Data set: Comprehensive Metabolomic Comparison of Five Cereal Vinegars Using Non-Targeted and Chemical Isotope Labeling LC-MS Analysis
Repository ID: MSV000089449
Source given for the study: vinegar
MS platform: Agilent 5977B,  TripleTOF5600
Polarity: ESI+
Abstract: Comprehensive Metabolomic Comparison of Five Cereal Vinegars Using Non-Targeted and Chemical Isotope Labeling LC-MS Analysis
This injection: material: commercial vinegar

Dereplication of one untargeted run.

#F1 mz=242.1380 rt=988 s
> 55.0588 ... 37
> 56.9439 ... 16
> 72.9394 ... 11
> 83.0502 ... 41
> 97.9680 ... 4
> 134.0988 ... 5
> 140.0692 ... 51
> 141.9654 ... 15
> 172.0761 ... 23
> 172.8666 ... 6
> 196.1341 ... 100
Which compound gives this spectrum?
C12H20NO4+; most likely C12H19NO4 as [M+H]+. No structure assigned. Likely class: Carboxylic acids and derivatives.

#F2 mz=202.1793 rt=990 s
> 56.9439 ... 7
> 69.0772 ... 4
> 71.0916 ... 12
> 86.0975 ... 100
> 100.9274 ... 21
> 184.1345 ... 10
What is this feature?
C11H24NO2+; most likely C11H23NO2 as [M+H]+. No structure assigned. Likely class: Carboxylic acids and derivatives.

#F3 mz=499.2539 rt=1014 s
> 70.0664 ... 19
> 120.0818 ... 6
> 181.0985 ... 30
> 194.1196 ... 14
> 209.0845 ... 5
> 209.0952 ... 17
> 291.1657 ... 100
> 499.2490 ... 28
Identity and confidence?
Main product ions: 291.1657 C11H23N4O5+, 181.0985 C9H13N2O2+, 120.0818 C8H10N+. C26H35N4O6+; most likely C26H34N4O6 as [M+H]+. No structure assigned.
Structure candidates for C26H34N4O6 [M+H]+, most likely first: 10% CCOC(=O)C(Cc1ccccc1)NC(=O)C1CCCN1C(=O)C1CCCN1C(=O)C1CCC(=O)N1 (in silico) | 90% none of these

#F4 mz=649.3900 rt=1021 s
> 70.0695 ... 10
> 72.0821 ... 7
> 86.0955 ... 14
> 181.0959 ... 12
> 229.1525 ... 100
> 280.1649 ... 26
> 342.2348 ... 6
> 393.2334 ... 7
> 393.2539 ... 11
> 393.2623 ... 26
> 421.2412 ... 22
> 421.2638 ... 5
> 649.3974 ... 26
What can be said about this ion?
Fragment formulas: 421.2412 C16H33N6O7+, 280.1649 C14H22N3O3+, 86.0955 C5H12N+. C32H53N6O8+; most likely C32H52N6O8 as [M+H]+. No structure assigned.

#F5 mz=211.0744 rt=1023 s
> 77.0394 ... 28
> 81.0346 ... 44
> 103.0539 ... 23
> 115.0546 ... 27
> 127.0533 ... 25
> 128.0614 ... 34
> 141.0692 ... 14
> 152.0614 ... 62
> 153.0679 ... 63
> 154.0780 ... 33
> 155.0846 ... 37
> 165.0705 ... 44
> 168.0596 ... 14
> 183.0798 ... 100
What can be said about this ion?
The ion is C14H11O2+.

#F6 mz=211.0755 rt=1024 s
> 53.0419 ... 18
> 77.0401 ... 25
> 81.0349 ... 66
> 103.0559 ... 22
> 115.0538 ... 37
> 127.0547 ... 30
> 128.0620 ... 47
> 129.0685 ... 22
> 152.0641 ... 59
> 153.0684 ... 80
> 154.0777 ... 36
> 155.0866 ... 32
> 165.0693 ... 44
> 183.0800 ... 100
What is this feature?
The ion is C14H11O2+.

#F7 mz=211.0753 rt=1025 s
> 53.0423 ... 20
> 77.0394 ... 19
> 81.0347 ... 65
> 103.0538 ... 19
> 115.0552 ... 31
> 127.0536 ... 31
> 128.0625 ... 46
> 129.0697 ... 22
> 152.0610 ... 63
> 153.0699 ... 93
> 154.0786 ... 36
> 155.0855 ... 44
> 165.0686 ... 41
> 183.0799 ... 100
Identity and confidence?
The ion is C14H11O2+.

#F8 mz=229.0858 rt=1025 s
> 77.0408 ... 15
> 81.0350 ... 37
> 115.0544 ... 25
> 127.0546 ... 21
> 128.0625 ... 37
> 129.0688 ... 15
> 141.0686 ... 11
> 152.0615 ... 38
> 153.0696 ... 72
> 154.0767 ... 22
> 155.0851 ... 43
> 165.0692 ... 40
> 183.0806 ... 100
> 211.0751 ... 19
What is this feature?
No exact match. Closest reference: O-desmethyl-naproxen, CC(C(=O)O)c1ccc2cc(O)ccc2c1 ([M+H]+ 217.0859), shifted by +12.0000 (+C). (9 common, 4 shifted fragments) So [M+H]+ of C14H12O3. The formula is firmer than the structure.

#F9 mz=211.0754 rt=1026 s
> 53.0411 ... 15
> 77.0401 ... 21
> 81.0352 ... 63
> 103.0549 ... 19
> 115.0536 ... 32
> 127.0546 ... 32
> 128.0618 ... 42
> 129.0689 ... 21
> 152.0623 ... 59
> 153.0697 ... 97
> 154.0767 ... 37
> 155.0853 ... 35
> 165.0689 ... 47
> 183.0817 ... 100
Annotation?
Main product ions: 183.0817 C13H11O+, 155.0853 C12H11+, 153.0697 C12H9+, 115.0536 C9H7+. The ion is C14H11O2+.

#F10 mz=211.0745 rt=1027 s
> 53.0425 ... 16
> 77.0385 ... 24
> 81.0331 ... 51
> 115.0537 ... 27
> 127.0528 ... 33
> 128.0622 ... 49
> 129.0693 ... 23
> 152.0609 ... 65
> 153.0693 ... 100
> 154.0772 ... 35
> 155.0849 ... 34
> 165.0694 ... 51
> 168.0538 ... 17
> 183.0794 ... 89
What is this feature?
Peaks explained: 153.0693 C12H9+, 81.0331 C5H5O+. The ion is C14H11O2+.

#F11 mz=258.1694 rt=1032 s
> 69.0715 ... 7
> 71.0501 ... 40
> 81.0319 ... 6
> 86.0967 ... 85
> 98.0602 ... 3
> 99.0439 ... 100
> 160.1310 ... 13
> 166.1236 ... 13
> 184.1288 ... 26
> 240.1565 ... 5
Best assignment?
Main product ions: 166.1236 C10H16NO+, 99.0439 C5H7O2+, 86.0967 C5H12N+, 71.0501 C4H7O+. C13H24NO4+; most likely C13H23NO4 as [M+H]+. No structure assigned.
Structure candidates for C13H23NO4 [M+H]+, most likely first: 14% CCOC(=O)C(NC(=O)CCC(C)=O)C(C)CC (in silico) | 86% none of these

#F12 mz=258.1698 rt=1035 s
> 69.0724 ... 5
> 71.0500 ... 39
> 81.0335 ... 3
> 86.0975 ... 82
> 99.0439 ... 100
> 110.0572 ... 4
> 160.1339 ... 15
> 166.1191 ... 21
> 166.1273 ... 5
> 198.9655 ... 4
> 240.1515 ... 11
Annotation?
Main product ions: 160.1339 C8H18NO2+, 99.0439 C5H7O2+, 86.0975 C5H12N+, 71.0500 C4H7O+. C13H24NO4+; most likely C13H23NO4 as [M+H]+. No structure assigned.
Structure candidates for C13H23NO4 [M+H]+, most likely first: 14% CCOC(=O)C(NC(=O)CCC(C)=O)C(C)CC (in silico) | 86% none of these

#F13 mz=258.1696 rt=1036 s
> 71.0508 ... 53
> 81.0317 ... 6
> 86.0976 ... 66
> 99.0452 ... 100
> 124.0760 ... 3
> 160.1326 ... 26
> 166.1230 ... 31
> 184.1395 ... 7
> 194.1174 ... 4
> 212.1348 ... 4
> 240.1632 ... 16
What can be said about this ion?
C13H24NO4+; most likely C13H23NO4 as [M+H]+. No structure assigned. Likely class: Carboxylic acids and derivatives.
Structure candidates for C13H23NO4 [M+H]+, most likely first: 14% CCOC(=O)C(NC(=O)CCC(C)=O)C(C)CC (in silico) | 86% none of these

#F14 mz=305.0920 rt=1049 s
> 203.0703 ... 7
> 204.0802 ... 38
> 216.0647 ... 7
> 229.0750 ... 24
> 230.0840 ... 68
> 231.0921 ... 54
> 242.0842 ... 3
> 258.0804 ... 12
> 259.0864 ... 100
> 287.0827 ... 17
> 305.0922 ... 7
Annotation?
Fragment formulas: 287.0827 C18H11N2O2+, 259.0864 C17H11N2O+, 231.0921 C16H11N2+, 229.0750 C16H9N2+, 216.0647 C12H10NO3+, 204.0802 C15H10N+. C18H13N2O3+; most likely C18H12N2O3 as [M+H]+. No structure assigned.

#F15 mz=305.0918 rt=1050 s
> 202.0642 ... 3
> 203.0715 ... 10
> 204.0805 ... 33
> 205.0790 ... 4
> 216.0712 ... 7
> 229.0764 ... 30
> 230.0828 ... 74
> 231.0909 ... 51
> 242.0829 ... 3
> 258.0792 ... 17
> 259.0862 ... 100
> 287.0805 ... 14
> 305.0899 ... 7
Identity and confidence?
Fragments: 259.0862 C17H11N2O+, 231.0909 C16H11N2+. C18H13N2O3+; most likely C18H12N2O3 as [M+H]+. No structure assigned.

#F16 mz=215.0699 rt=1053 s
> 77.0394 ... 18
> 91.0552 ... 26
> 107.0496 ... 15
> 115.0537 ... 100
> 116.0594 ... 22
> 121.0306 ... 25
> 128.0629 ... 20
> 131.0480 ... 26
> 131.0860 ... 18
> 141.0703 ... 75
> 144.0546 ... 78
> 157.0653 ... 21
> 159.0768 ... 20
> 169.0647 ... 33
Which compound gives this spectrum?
C13H11O3+; most likely C13H10O3 as [M+H]+. No structure assigned.

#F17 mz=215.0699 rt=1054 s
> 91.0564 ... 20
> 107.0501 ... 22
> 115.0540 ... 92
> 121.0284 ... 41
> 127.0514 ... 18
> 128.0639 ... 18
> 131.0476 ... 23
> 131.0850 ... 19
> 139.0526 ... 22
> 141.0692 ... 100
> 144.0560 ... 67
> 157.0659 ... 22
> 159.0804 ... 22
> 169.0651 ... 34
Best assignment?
C13H11O3+; most likely C13H10O3 as [M+H]+. No structure assigned.

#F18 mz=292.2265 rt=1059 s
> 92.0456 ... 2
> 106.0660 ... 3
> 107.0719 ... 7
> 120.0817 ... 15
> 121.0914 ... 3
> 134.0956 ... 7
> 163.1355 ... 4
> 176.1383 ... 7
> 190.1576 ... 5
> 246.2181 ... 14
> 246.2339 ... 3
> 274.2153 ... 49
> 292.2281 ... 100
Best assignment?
C18H30NO2+; most likely C18H29NO2 as [M+H]+. No structure assigned.

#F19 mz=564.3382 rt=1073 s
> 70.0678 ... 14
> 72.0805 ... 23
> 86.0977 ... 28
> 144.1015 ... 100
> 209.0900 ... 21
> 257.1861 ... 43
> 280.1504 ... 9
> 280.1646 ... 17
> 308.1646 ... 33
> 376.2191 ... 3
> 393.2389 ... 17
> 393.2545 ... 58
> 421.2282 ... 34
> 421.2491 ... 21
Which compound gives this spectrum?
C28H46N5O7+; most likely C28H45N5O7 as [M+H]+. No structure assigned. Likely class: Polypeptides.

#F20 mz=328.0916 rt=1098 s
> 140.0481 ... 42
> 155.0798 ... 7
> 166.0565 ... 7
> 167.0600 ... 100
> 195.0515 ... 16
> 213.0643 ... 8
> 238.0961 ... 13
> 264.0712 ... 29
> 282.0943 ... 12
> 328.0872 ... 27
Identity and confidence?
C16H14N3O5+; most likely C16H13N3O5 as [M+H]+. No structure assigned.
Structure candidates for C16H13N3O5 [M+H]+, most likely first: 11% O=C(O)CC(NC(=O)c1nccc2c1[nH]c1ccccc12)C(=O)O (in silico) | 4% O=C(O)CC(NC(=O)c1cc2c(cn1)[nH]c1ccccc12)C(=O)O (in silico) | 85% none of these

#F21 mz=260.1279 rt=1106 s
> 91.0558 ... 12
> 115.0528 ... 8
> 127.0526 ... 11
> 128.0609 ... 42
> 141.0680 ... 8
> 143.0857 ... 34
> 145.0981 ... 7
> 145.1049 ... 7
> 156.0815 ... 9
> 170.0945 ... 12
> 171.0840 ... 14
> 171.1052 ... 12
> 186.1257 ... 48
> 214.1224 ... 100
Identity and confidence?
Fragments: 214.1224 C14H16NO+, 156.0815 C11H10N+, 143.0857 C11H11+. C15H18NO3+; most likely C15H17NO3 as [M+H]+. No structure assigned.

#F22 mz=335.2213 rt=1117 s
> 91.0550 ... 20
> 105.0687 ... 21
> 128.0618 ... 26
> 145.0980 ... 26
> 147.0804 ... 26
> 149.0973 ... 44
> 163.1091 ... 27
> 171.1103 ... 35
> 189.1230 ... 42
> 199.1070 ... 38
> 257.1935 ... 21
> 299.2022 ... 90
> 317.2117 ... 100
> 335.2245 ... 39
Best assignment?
Peaks explained: 317.2117 C20H29O3+, 299.2022 C20H27O2+, 149.0973 C10H13O+, 147.0804 C10H11O+, 91.0550 C7H7+. The ion is C20H31O4+.

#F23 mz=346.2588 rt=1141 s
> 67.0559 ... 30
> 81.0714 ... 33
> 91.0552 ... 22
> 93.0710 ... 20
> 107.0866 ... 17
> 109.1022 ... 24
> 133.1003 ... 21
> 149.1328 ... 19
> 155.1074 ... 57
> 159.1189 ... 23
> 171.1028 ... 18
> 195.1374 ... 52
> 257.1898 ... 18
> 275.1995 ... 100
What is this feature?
Assigned ions: 275.1995 C18H27O2+, 155.1074 C9H15O2+. C18H36NO5+; most likely C18H32O5 as [M+NH4]+. No structure assigned. Likely class: Fatty Acyls.

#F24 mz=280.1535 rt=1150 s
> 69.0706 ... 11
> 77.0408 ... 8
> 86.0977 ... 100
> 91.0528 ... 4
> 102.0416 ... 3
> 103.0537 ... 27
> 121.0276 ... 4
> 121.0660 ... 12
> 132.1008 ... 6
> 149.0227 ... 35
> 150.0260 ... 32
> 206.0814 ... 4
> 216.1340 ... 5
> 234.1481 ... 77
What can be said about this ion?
Best ion formula, uncertain: C15H22NO4+.

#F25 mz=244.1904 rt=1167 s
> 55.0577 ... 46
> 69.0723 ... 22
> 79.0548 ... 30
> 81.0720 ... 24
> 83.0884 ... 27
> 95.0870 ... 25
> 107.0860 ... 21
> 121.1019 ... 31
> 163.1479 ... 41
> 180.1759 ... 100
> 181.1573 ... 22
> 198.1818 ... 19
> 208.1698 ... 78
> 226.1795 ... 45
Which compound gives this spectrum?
Fragment formulas: 226.1795 C13H24NO2+, 208.1698 C13H22NO+, 180.1759 C12H22N+, 163.1479 C12H19+, 121.1019 C9H13+, 79.0548 C6H7+. C13H26NO3+; most likely C13H25NO3 as [M+H]+. No structure assigned. Likely class: Fatty Acyls.
Structure candidates for C13H25NO3 [M+H]+, most likely first: 21% 13-amino-13-oxotridecanoic acid, NC(=O)CCCCCCCCCCCC(=O)O (in silico) | 79% none of these

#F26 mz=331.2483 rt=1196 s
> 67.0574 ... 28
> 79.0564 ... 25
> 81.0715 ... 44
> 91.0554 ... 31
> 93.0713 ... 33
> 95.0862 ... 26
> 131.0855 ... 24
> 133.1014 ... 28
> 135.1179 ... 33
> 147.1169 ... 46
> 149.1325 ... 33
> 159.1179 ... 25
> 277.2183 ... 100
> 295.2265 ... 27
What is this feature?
C18H35O5+; most likely C18H34O5 as [M+H]+. No structure assigned.

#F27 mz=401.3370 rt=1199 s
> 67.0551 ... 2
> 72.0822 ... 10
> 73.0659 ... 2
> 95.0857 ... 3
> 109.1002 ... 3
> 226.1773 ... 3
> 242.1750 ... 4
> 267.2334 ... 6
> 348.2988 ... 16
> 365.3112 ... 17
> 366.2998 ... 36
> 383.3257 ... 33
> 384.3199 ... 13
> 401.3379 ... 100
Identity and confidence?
C22H45N2O4+; most likely C22H44N2O4 as [M+H]+. No structure assigned. Likely class: Fatty Acyls.

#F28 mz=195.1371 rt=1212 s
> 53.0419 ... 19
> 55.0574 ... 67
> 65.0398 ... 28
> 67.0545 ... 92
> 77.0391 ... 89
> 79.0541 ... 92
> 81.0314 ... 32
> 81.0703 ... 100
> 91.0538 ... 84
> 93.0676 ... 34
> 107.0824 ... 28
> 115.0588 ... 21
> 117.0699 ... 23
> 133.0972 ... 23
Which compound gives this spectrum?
The ion is C12H19O2+.

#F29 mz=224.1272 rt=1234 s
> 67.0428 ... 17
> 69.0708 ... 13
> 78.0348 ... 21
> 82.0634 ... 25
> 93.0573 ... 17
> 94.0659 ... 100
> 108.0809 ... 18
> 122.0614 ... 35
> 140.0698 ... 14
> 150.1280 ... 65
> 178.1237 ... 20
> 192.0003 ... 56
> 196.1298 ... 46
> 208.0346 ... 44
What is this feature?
The ion is C12H18NO3+. Likely class: Carboxylic acids and derivatives.

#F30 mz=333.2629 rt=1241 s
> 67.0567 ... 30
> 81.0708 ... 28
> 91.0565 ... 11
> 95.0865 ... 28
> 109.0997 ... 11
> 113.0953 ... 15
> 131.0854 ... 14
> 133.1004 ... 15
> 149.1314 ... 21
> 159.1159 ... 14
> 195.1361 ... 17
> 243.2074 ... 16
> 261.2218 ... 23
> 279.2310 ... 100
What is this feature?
C18H37O5+; most likely C18H36O5 as [M+H]+. No structure assigned. Likely class: Fatty Acyls.
Structure candidates for C18H36O5 [M+H]+, most likely first: 5% CCCCCC(O)C(O)CC(O)CCCCCCCCC(=O)O (in silico) | 4% 9,10,13-trihydroxystearic acid, CCCCCC(O)CCC(O)C(O)CCCCCCCC(=O)O | 3% 9,12,13-trihydroxyoctadecanoic acid, CCCCCC(O)C(O)CCC(O)CCCCCCCC(=O)O (in silico) | 88% none of these
